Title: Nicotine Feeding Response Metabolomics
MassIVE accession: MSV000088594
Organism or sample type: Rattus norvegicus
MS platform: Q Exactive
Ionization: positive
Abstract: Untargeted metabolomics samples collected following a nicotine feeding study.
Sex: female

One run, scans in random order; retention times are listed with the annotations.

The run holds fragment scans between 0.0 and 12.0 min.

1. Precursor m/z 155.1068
- w, up to 10%: 51.9405,67.0546 [C5H7+ (C4H8O2 lost)],72.9375,81.0701 [C6H9+ (C3H6O2 lost)],90.9478,99.0441 [C5H7O2+ (C4H8 lost)],109.1014 [C8H13+ (CH2O2 lost)],114.0997,131.9746,137.0966 [C9H13O+ (H2O lost)],149.9616,155.1068 [precursor]
- m, 10 to 40%: 95.0857 [C7H11+ (C2H4O2 lost)],97.0649 [C6H9O+ (C3H6O lost)],105.0732,113.9639
- s, over 40%: 57.0340 [C3H5O+ (C6H10O lost)],113.0963 [C7H13O+ (C2H2O lost)]
Which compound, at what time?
C9H15O2+; most likely C9H14O2 as [M+H]+. No structure assigned. Class: Organooxygen compounds. Confidence 0.91. RT = 3.15 min.
Structure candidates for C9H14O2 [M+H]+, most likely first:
  non-3-ene-2,7-dione, CCC(=O)CCC=CC(C)=O 26%
  4-methyloct-3-ene-2,6-dione, CCC(=O)CC(C)=CC(C)=O 15%
  4-methyloct-4-ene-3,6-dione, CCC(=O)C=C(C)C(=O)CC 5%
  something else 54%

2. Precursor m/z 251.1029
- w, up to 10%: 136.0762 [C8H10NO+ (*CC(=O)c1ccccc1N)],147.0638,163.0867 [C9H11N2O+ (C3H4O3 lost)],175.0588,209.0927 [C10H13N2O3+ (C2H2O lost)],233.0923 [C12H13N2O3+ (H2O lost)],251.1025 [precursor]
- m, 10 to 40%: 60.0449 [C2H6NO+ (C10H9NO3 lost)],70.0291 [C3H4NO+ (C9H11NO3 lost)],120.0448 [C7H6NO+ (*C(=O)c1ccccc1N)],130.0503 [C5H8NO3+ (*CC(NC(C)=O)C(=O)O)],150.0551 [C8H8NO2+ (C4H7NO2 lost)],192.0661 [C10H10NO3+ (*C(CC(=O)c1ccccc1N)C(=O)O)]
- s, over 40%: 88.0395 [C3H6NO2+ (C9H9NO2 lost)],94.0653 [C6H8N+ (*c1ccccc1N)],146.0604 [C9H8NO+ (C3H7NO3 lost)],158.0450 [C6H8NO4+ (*C(=O)CC(NC(C)=O)C(=O)O)],174.0554 [C10H8NO2+ (C2H7NO2 lost)]
Annotation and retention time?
Level 2: C12H14N2O4 | [M+H]+ | CC(=O)NC(CC(=O)c1ccccc1N)C(=O)O. RT = 3.55 min

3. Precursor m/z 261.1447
- w, up to 10%: 87.0999,133.1058,142.0504 [C6H8NO3+ (C5H13NO2 lost)],199.1168,245.1216
- m, 10 to 40%: 84.0446 [C4H6NO+ (C7H15NO4 lost)],130.0503 [C5H8NO3+ (C6H13NO2 lost)],198.1131 [C10H16NO3+ (CH5NO2 lost)],244.1181 [C11H18NO5+ (NH3 lost)],261.1443 [precursor]
- s, over 40%: 86.0966 [C5H12N+ (C6H9NO5 lost)],132.1023 [C6H14NO2+ (C5H7NO3 lost)]
What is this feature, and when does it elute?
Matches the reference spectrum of gamma-Glutamylleucine. Formula C11H20N2O5, ion [M+H]+, structure CC(C)CC(NC(=O)CCC(N)C(=O)O)C(=O)O. Regioisomers cannot be ruled out by MS2. (Organic acids and derivatives > Carboxylic acids and derivatives). RT = 2.72 min

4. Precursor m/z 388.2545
- w, up to 10%: 87.0442,90.0632,107.0704,134.0895,221.1384,283.1753,327.2017,372.2311
- m, 10 to 40%: 177.1124 [C8H17O4+ (*CCOCCOCCOCCO)],371.2279 [C16H35O9+ (NH3 lost)]
- s, over 40%: 89.0598 [C4H9O2+ (*CCOCCO)],133.0863 [C6H13O3+ (*CCOCCOCCO)]
Annotation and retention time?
Octaethylene glycol, OCCOCCOCCOCCOCCOCCOCCOCCO; C16H34O9, [M+NH4]+. No standard was run. Class: Organooxygen compounds. Confidence 0.90. RT = 3.16 min.
Structure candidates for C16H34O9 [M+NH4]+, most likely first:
  Octaethylene glycol, OCCOCCOCCOCCOCCOCCOCCOCCO 90%
  something else 10%

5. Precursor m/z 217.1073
- w, up to 10%: 55.0548 [C4H7+ (C6H10O5 lost)],80.9480,82.9451,85.0649 [C5H9O+ (C5H8O4 lost)],113.0599 [C6H9O2+ (C4H8O3 lost)],127.0757 [C7H11O2+ (C3H6O3 lost)],156.0738,174.0848,199.0971 [C10H15O4+ (H2O lost)],201.1128
- m, 10 to 40%: 83.0493 [C5H7O+ (C5H10O4 lost)],89.0597 [C4H9O2+ (C6H8O3 lost)],101.0598 [C5H9O2+ (C5H8O3 lost)],129.0549 [C6H9O3+ (C4H8O2 lost)]
- s, over 40%: 111.0443 [C6H7O2+ (C4H10O3 lost)],155.0705 [C8H11O3+ (C2H6O2 lost)],173.0812 [C8H13O4+ (C2H4O lost)],217.1073 [precursor]
What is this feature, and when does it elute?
Composition C10H17O5+; not identified further. Confidence 0.99. RT = 3.81 min

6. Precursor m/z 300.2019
- w, up to 10%: 87.0442,90.0631,107.0705,134.0896,195.1232,239.1490,284.1786
- m, 10 to 40%: 177.1124
- s, over 40%: 89.0598 [C4H9O2+ (*CCOCCO)],133.0863 [C6H13O3+ (*CCOCCOCCO)],283.1753 [C12H27O7+ (NH3 lost)]
Which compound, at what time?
Hexaethylene glycol, OCCOCCOCCOCCOCCOCCO; C12H26O7, [M+NH4]+. No standard was run. Class: Organooxygen compounds. Confidence 0.94. RT = 2.89 min.
Structure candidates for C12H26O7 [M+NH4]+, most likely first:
  Hexaethylene glycol, OCCOCCOCCOCCOCCOCCO 94%
  something else 6%

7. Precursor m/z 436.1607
- w, up to 10%: 73.0287 [C3H5O2+],113.0235 [C5H5O3+],124.0477,131.0343 [C5H7O4+],147.0444 [C9H7O2+],159.0290 [C6H7O5+],165.0549 [C9H9O3+],267.1018 [C17H15O3+ (C4H11NO6 lost)],309.1093,383.1128 [C21H19O7+ (2 H2O + NH3 lost)]
- m, 10 to 40%: 85.0286 [C4H5O2+],133.0652 [C9H9O+],141.0187 [C6H5O4+],244.1052,308.1045 [C19H16O4+•]
- s, over 40%: 107.0493 [C7H7O+],123.0444 [C7H7O2+],243.1019 [C15H15O3+ (C6H11NO6 lost)]
Which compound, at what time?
C21H26NO9+; most likely C21H22O9 as [M+NH4]+. No structure assigned. Class: Isoflavonoids. Confidence 0.99. RT = 3.91 min.
Structure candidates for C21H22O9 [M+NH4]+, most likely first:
  Equol 7-O-glucuronide, O=C(O)C1OC(Oc2ccc3c(c2)OCC(c2ccc(O)cc2)C3)C(O)C(O)C1O 27%
  Equol 4'-O-glucuronide, O=C(O)C1OC(Oc2ccc(C3COc4cc(O)ccc4C3)cc2)C(O)C(O)C1O 9%
  something else 64%

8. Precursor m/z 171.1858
- w, up to 10%: 60.0449,72.0447,72.0812 [C4H10N+ (C6H13N lost)],88.9527,89.0711,101.1156,113.1076 [C6H13N2+ (C4H10 lost)],126.0917,128.1438 [C8H18N+ (C2H5N lost)],148.9771,150.0143,155.0819
- m, 10 to 40%: 74.0239,84.0809 [C5H10N+ (C5H13N lost)],130.0867,142.1468,171.1859 [precursor]
- s, over 40%: 100.1122 [C6H14N+ (C4H9N lost)]
What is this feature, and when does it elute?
Composition C10H23N2+; not identified further. Confidence 0.98. RT = 2.63 min

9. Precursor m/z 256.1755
- w, up to 10%: 90.0631,107.0705,134.0896,151.0967 [C6H15O4+ (*OCCOCCOCCO)],177.1124 [C8H17O4+ (*CCOCCOCCOCCO)],195.1232 [C8H19O5+ (*OCCOCCOCCOCCO)],240.1524
- s, over 40%: 89.0598 [C4H9O2+ (*CCOCCO)],133.0863 [C6H13O3+ (*CCOCCOCCO)],239.1491 [C10H23O6+ (NH3 lost)]
Annotation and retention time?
pentaethylene glycol, OCCOCCOCCOCCOCCO; C10H22O6, [M+NH4]+. No standard was run. Class: Organooxygen compounds. Confidence 0.91. RT = 2.66 min.
Structure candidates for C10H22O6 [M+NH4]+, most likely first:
  pentaethylene glycol, OCCOCCOCCOCCOCCO 91%
  something else 9%

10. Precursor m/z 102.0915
- w, up to 10%: 56.0500 [C3H6N+ (C2H6O lost)],56.9653,57.0340 [C3H5O+ (C2H7N lost)],58.0656 [C3H8N+ (C2H4O lost)],58.0737,60.0448 [C2H6NO+ (C3H6 lost)],67.0546 [C5H7+ (H2O + NH3 lost)],73.0525,74.0603,74.0967 [C4H12N+ (CO lost)],79.0181,84.9598,85.0649 [C5H9O+ (NH3 lost)],85.0843
- m, 10 to 40%: 84.0809 [C5H10N+ (H2O lost)]
- s, over 40%: 57.0704 [C4H9+ (CH3NO lost)],102.0915 [precursor]
What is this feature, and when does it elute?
Composition C5H12NO+; not identified further. Confidence 1.00. RT = 2.16 min

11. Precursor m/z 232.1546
- w, up to 10%: 71.0494 [C4H7O+ (C7H15NO3 lost)],86.0319,144.1024 [C7H14NO2+ (C4H8O2 lost)]
- m, 10 to 40%: 60.0813 [C3H10N+ (C8H12O4 lost)],173.0812 [C8H13O4+ (C3H9N lost)],232.1545 [precursor]
- s, over 40%: 85.0286 [C4H5O2+ (C7H17NO2 lost)]
What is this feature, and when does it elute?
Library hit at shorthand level: CAR 4:0 | C11H21NO4 | [M+H]+. (acylcarnitine). RT = 2.16 min

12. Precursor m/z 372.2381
- w, up to 10%: 60.0813 [C3H10N+],91.0545 [C7H7+],147.1173 [C11H15+],175.1117 [C12H15O+ (C7H19NO5 lost)],193.1235 [C12H17O2+ (C7H17NO4 lost)],199.0762 [C13H11O2+ (C6H23NO4 lost)],225.0550,243.0658,261.0764,294.2781
- m, 10 to 40%: 134.1049,269.0445,287.0553,305.0665,331.0447
- s, over 40%: 85.0286 [C4H5O2+],133.1016 [C10H13+],372.2384 [precursor]
Identity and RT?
acylcarnitine; CAR 12:2;O2; C19H33NO6; [M+H]+. RT = 2.91 min

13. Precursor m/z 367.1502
- m, 10 to 40%: 130.0656 [C9H8N+],132.0811 [C9H10N+],144.0811 [C10H10N+],146.0604 [C9H8NO+],156.0809 [C11H10N+],183.0922 [C12H11N2+ (C5H12O7 lost)],202.0868 [C12H12NO2+ (C5H11NO5 lost)],218.0662 [C8H12NO6+ (C9H11NO lost)],230.1008,258.1125 [C15H16NO3+ (C2H7NO4 lost)],264.9881,276.1233 [C15H18NO4+ (C2H5NO3 lost)],331.1290,350.1432
- s, over 40%: 188.0710 [C11H10NO2+ (C6H13NO5 lost)],229.0973 [C13H13N2O2+ (C4H10O5 lost)],332.1132 [C17H18NO6+ (H2O + NH3 lost)],349.1396
Identity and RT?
Formula C17H22N2O7, ion [M+H]+. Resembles 1-beta-D-Glucopyranosyl-L-tryptophan (NC(Cc1cn(C2OC(CO)C(O)C(O)C2O)c2ccccc12)C(=O)O) but not peak for peak; possibly an isomer. Compound class: Nucleosides, nucleotides, and analogues / Nucleoside and nucleotide analogues. RT = 2.61 min

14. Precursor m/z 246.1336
- w, up to 10%: 107.0855 [C8H11+ (C3H9NO5 lost)]
- m, 10 to 40%: 81.0702 [C6H9+ (C5H11NO5 lost)],110.0683,111.0443 [C6H7O2+ (C5H13NO3 lost)],123.0806 [C8H11O+ (C3H9NO4 lost)],123.1170 [C9H15+ (C2H5NO5 lost)],135.0810 [C9H11O+ (C2H9NO4 lost)],160.0605 [C6H10NO4+ (C5H10O lost)],165.1276,170.0894,175.1120,183.1386,211.1333,229.1073 [C11H17O5+ (NH3 lost)]
- s, over 40%: 109.0650 [C7H9O+ (C4H11NO4 lost)],124.0873,169.0861 [C9H13O3+ (C2H7NO2 lost)],193.1227
Annotation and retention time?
C11H20NO5+; most likely C11H16O5 as [M+NH4]+. No structure assigned. Confidence 0.96. RT = 4.06 min

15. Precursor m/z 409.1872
- w, up to 10%: 144.0814,159.0920,206.1011
- m, 10 to 40%: 146.0604 [C9H8NO+],189.0744,205.0976 [C11H13N2O2+]
- s, over 40%: 188.0711 [C11H10NO2+]
Which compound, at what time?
Composition C22H25N4O4+; not identified further. Class: Indoles and derivatives. Confidence 0.99. RT = 2.74 min.
Structure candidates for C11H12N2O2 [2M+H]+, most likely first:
  Tryptophan, NC(Cc1c[nH]c2ccccc12)C(=O)O 30%
  something else 70%

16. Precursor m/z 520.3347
- w, up to 10%: 55.9181,80.8876,134.0896,164.0627,195.2169,219.8998,221.7677,265.9015,376.6876,463.7360,493.7135,503.3065 [C22H47O12+ (NH3 lost)]
- m, 10 to 40%: 177.1125 [C8H17O4+]
- s, over 40%: 89.0598 [C4H9O2+],133.0863 [C6H13O3+]
Annotation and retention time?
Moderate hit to undecaethylene glycol, OCCOCCOCCOCCOCCOCCOCCOCCOCCOCCOCCO; C22H46O12 as [M+NH4]+. The formula is firmer than the structure. Belongs to Organic oxygen compounds / Organooxygen compounds. RT = 3.42 min

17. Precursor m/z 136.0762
- w, up to 10%: 67.0546,91.8906,92.0576,95.0856
- m, 10 to 40%: 81.0702 [C6H9+ (C2HNO lost)],136.0761 [precursor]
- s, over 40%: 91.0543 [C7H7+ (CH3NO lost)]
What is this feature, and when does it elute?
Composition C8H10NO+; not identified further. Class: Benzene and substituted derivatives. Confidence 0.99. RT = 3.26 min

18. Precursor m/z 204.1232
- w, up to 10%: 72.0449 [C3H6NO+ (C6H12O3 lost)],72.0812 [C4H10N+ (C5H8O4 lost)],110.0687,111.0443 [C6H7O2+ (C3H11NO2 lost)],116.0532,123.0806 [C8H11O+ (CH7NO3 lost)],126.1281 [C8H16N+ (CH2O4 lost)],127.0758 [C7H11O2+ (C2H7NO2 lost)],170.0895,177.0881,204.1235 [precursor]
- m, 10 to 40%: 81.0702 [C6H9+ (C3H9NO4 lost)],102.0553 [C4H8NO2+ (C5H10O2 lost)]
- s, over 40%: 109.0650 [C7H9O+ (C2H9NO3 lost)],130.0502 [C5H8NO3+ (C4H10O lost)],146.0603,169.0862 [C9H13O3+ (H2O + NH3 lost)],188.0711
Annotation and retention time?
Composition C9H18NO4+; not identified further. Confidence 0.98. RT = 3.09 min

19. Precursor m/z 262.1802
- w, up to 10%: 57.0704 [C4H9+],80.9481,81.0702 [C6H9+ (C10H15NO2 lost)],90.9769,97.0650 [C6H9O+ (C10H15NO lost)],99.0807 [C6H11O+ (C10H13NO lost)],109.0652 [C7H9O+ (C9H15NO lost)],113.0600 [C6H9O2+ (C10H15N lost)],149.0237,167.1068 [C10H15O2+ (C6H9N lost)],169.0859,189.0918 [C12H13O2+ (C4H11N lost)],199.1696,205.1226 [C13H17O2+ (C3H7N lost)],227.1277,245.1538 [C16H21O2+ (NH3 lost)]
- m, 10 to 40%: 58.0657 [C3H8N+]
- s, over 40%: 262.1805 [precursor]
Identity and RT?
Composition C16H24NO2+; not identified further. Confidence 0.99. RT = 3.92 min
